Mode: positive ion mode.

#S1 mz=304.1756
MAJOR: 101.060 [C5H9O2+]	103.039 [C4H7O3+]	109.065 [C7H9O+]	111.044 [C6H7O2+]	121.101	127.076 [C7H11O2+]	139.112 [C9H15O+]	165.091 [C10H13O2+]	167.107 [C10H15O2+]	169.086 [C9H13O3+]	185.117 [C10H17O3+]	251.128 [C14H19O4+]	269.139 [C14H21O5+]	287.149 [C14H23O6+]
ID: Composition C14H26NO6+; not identified further. Estimated probability 1.00. RT 3.8 min.

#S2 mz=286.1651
MAJOR: 151.075 [C9H11O2+]	163.075	187.112 [C13H15O+]	193.086 [C11H13O3+]	205.086 [C12H13O3+]	205.123 [C13H17O2+]	209.119	211.096 [C11H15O4+]	215.108 [C14H15O2+]	223.097 [C12H15O4+]	233.117 [C14H17O3+]	251.092	251.128 [C14H19O4+]	269.101
ID: C14H24NO5+; most likely C14H20O5 as [M+NH4]+. No structure assigned. Estimated probability 0.98. RT 3.8 min.

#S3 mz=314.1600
MAJOR: 84.045 [C4H6NO+]	93.070 [C7H9+]	121.101	130.050 [C5H8NO3+]	148.061 [C5H10NO4+ (piece *NC(CCC(=O)O)C(=O)O)]
MINOR: 75.044 [C3H7O2+]	86.097	102.055 [C4H8NO2+]	103.075	111.081 [C7H11O+]	132.102	149.096 [C10H13O+]	314.160 [C15H24NO6+ (precursor)]
ID: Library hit: CC(=CCNC(CCC(=O)O)C(=O)O)CCC=C(C)C(=O)O; C15H23NO6; [M+H]+. RT 3.6 min.

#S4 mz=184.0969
MAJOR: 124.076 [C7H10NO+]	166.086 [C9H12NO2+]
MINOR: 110.060 [C6H8NO+]	152.071 [C8H10NO2+]	184.097 [C9H14NO3+ (precursor)]
ID: Composition C9H14NO3+; not identified further. Estimated probability 1.00. RT 3.5 min.

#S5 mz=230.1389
MAJOR: 93.070 [C7H9+]	97.065 [C6H9O+]	101.060 [C5H9O2+]	107.086 [C8H11+]	109.065 [C7H9O+]	111.081 [C7H11O+]	123.080	125.096 [C8H13O+]
MINOR: 91.054 [C7H7+]	95.049 [C6H7O+]	99.044 [C5H7O2+]	135.080 [C9H11O+]	139.075 [C8H11O2+]	153.091 [C9H13O2+]
ID: Composition C11H20NO4+; not identified further. Estimated probability 1.00. RT 3.6 min.

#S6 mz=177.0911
MAJOR: 117.070 [C9H9+]	177.091 [C11H13O2+ (precursor)]
MINOR: 91.054 [C7H7+]	103.054 [C8H7+]	115.054 [C9H7+]	119.086 [C9H11+]	131.086 [C10H11+]	135.081 [C9H11O+]	149.023	149.096 [C10H13O+]	159.080 [C11H11O+]	159.117
ID: Composition C11H13O2+; not identified further. Estimated probability 1.00. RT 3.8 min.

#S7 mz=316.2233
MAJOR: 86.097 [C5H12N+]	157.134 [C8H17N2O+]	185.129 [C9H17N2O2+]
MINOR: 132.102 [C6H14NO2+]	203.139 [C9H19N2O3+]	281.102
ID: C15H30N3O4+; most likely C15H29N3O4 as [M+H]+. No structure assigned. Estimated probability 0.97. RT 3.8 min.
Chance of each structure for C15H29N3O4 [M+H]+: Leu-Ala-Leu, CC(C)CC(N)C(=O)NC(C)C(=O)NC(CC(C)C)C(=O)O (0.13) | none of these (0.87)

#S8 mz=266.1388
MAJOR: 80.050 [C5H6N+]	95.086 [C7H11+]	126.055 [C6H8NO2+]	202.123 [C13H16NO+]	220.134 [C13H18NO2+]	248.128 [C14H18NO3+]	266.139 [C14H20NO4+ (precursor)]
MINOR: 94.065 [C6H8N+]	115.076 [C6H11O2+]	119.086 [C9H11+]	145.102 [C11H13+]	152.071 [C8H10NO2+]	174.128 [C12H16N+]	191.107 [C12H15O2+]
ID: Composition C14H20NO4+; not identified further. Estimated probability 0.99. RT 3.5 min.

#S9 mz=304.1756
MAJOR: 101.060 [C5H9O2+]	103.039 [C4H7O3+]	121.101	127.075 [C7H11O2+]	139.112 [C9H15O+]	159.092	165.091 [C10H13O2+]	167.107 [C10H15O2+]	169.086 [C9H13O3+]	185.117 [C10H17O3+]	188.071 [C11H10NO2+]	205.097	269.139 [C14H21O5+]	287.146
ID: Composition C14H26NO6+; not identified further. Estimated probability 0.98. RT 3.4 min.

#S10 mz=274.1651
MAJOR: 97.065 [C6H9O+]	99.044 [C5H7O2+]	100.040	101.060 [C5H9O2+]	111.044 [C6H7O2+]	118.050	123.080	137.096	165.091 [C10H13O2+]	179.107 [C11H15O2+]	181.086 [C10H13O3+]	221.117 [C13H17O3+]	239.092	239.128 [C13H19O4+]
ID: Composition C13H24NO5+; not identified further. Estimated probability 1.00. RT 3.7 min.

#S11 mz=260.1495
MAJOR: 95.086 [C7H11+]	97.065 [C6H9O+]	109.065 [C7H9O+]	109.101 [C8H13+]	123.081	137.096	139.075 [C8H11O2+]	163.112 [C11H15O+]	165.091 [C10H13O2+]	169.086 [C9H13O3+]	179.107 [C11H15O2+]	185.081 [C9H13O4+]
MINOR: 155.107 [C9H15O2+]	225.113 [C12H17O4+]
ID: Composition C12H22NO5+; not identified further. Estimated probability 1.00. RT 3.6 min.

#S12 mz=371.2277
MAJOR: 89.060 [C4H9O2+ (piece *CCOCCO)]	133.086
MINOR: 177.112 [C8H17O4+ (piece *CCOCCOCCOCCO)]
ID: Octaethylene glycol, OCCOCCOCCOCCOCCOCCOCCOCCO; C16H34O9, [M+H]+. No standard was run. Class: Organooxygen compounds. Estimated probability 0.92. RT 3.5 min.
Chance of each structure for C16H34O9 [M+H]+: Octaethylene glycol, OCCOCCOCCOCCOCCOCCOCCOCCO (0.92) | none of these (0.08)

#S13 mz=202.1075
MAJOR: 98.024 [C4H4NO2+]	116.034 [C4H6NO3+]	124.076 [C7H10NO+]	142.086 [C7H12NO2+]	167.070 [C9H11O3+]	184.097 [C9H14NO3+]	185.081 [C9H13O4+]	202.107 [C9H16NO4+ (precursor)]
MINOR: 90.055 [C3H8NO2+]	95.049 [C6H7O+]	128.034 [C5H6NO3+]	139.076 [C8H11O2+]	160.075	166.086 [C9H12NO2+]
ID: Composition C9H16NO4+; not identified further. Estimated probability 1.00. RT 3.5 min.

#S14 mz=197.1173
MAJOR: 95.086 [C7H11+]	97.065 [C6H9O+]	109.101 [C8H13+]	111.081 [C7H11O+]	123.081	137.096	139.075 [C8H11O2+]	179.106 [C11H15O2+]
MINOR: 93.070 [C7H9+]	107.086 [C8H11+]	133.101	135.117 [C10H15+]	161.096 [C11H13O+]	197.116 [C11H17O3+ (precursor)]
ID: Composition C11H17O3+; not identified further. Estimated probability 0.99. RT 3.4 min.

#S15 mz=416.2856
MAJOR: 89.060 [C4H9O2+]	103.039 [C4H7O3+]	133.086	371.228 [C16H35O9+]
MINOR: 86.097	87.044 [C4H7O2+]	103.075 [C5H11O2+]	110.071	147.065 [C6H11O4+]	177.112 [C8H17O4+]	251.150	335.113	363.145	381.116
ID: C18H42NO9+; most likely C18H38O9 as [M+NH4]+. No structure assigned. Class: Organooxygen compounds. Estimated probability 0.94. RT 3.5 min.

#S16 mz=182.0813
MAJOR: 122.060 [C7H8NO+]	136.076 [C8H10NO+]	154.086 [C8H12NO2+]	164.071 [C9H10NO2+]	182.081 [C9H12NO3+ (precursor)]
MINOR: 94.065	108.081 [C7H10N+]
ID: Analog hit: 3,4-dihydroxyphenylglycol | OCC(O)c1ccc(O)c(O)c1 | [M+H-H2O]+ | delta +29.0265 | +CH3N. Ion formula C9H12NO3+. The link is tentative. RT 3.8 min.

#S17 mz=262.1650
MAJOR: 97.065 [C6H9O+]	101.060 [C5H9O2+]	109.065 [C7H9O+]	123.081	153.091 [C9H13O2+]	169.086 [C9H13O3+]	181.123 [C11H17O2+]	209.118 [C12H17O3+]	227.128 [C12H19O4+]
MINOR: 121.101	141.091 [C8H13O2+]	163.112 [C11H15O+]	181.086 [C10H13O3+]	227.092
ID: C12H24NO5+; most likely C12H20O5 as [M+NH4]+. No structure assigned. Estimated probability 0.95. RT 3.6 min.

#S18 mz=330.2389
MAJOR: 171.149 [C9H19N2O+]	199.144 [C10H19N2O2+]
MINOR: 86.097 [C5H12N+]	185.165 [C10H21N2O+]	231.171 [C11H23N2O3+]
ID: C16H32N3O4+; most likely C16H31N3O4 as [M+H]+. No structure assigned. Estimated probability 0.99. RT 3.6 min.
Chance of each structure for C16H31N3O4 [M+H]+: Val-Val-Ile, CCC(C)C(NC(=O)C(NC(=O)C(N)C(C)C)C(C)C)C(=O)O (0.25) | Val-Val-Leu, CC(C)CC(NC(=O)C(NC(=O)C(N)C(C)C)C(C)C)C(=O)O (0.16) | none of these (0.59)

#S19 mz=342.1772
MAJOR: 208.120 [C9H14N5O+]	250.130 [C11H16N5O2+]	324.167 [C14H22N5O4+]	342.177 [C14H24N5O5+ (precursor)]
MINOR: 86.097 [C5H12N+]	87.044 [C4H7O2+]	103.039 [C4H7O3+]	113.060 [C6H9O2+]	116.071 [C5H10NO2+]	117.055 [C5H9O3+]	199.181 [C11H23N2O+]	229.155 [C11H21N2O3+]
ID: Tentative composition C14H24N5O5+. Estimated probability 0.55. RT 3.7 min.

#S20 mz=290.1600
MAJOR: 101.060 [C5H9O2+]	109.065 [C7H9O+]	127.075 [C7H11O2+]	169.086 [C9H13O3+]	227.128 [C12H19O4+]
MINOR: 111.044 [C6H7O2+]	115.075 [C6H11O2+]	121.101	123.081	139.112 [C9H15O+]	167.107 [C10H15O2+]	185.118 [C10H17O3+]	255.123 [C13H19O5+]	273.133 [C13H21O6+]
ID: Composition C13H24NO6+; not identified further. Estimated probability 0.99. RT 3.6 min.

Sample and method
Sample origin: Pseudo-nitzschia cuspidata
Mass spectrometer: Q Exactive
Sample: treatment: jasmonic acid; method: Q Exactive
Study: 220420 PcuspJA EnvMetabOrbi
Keywords: Ocean
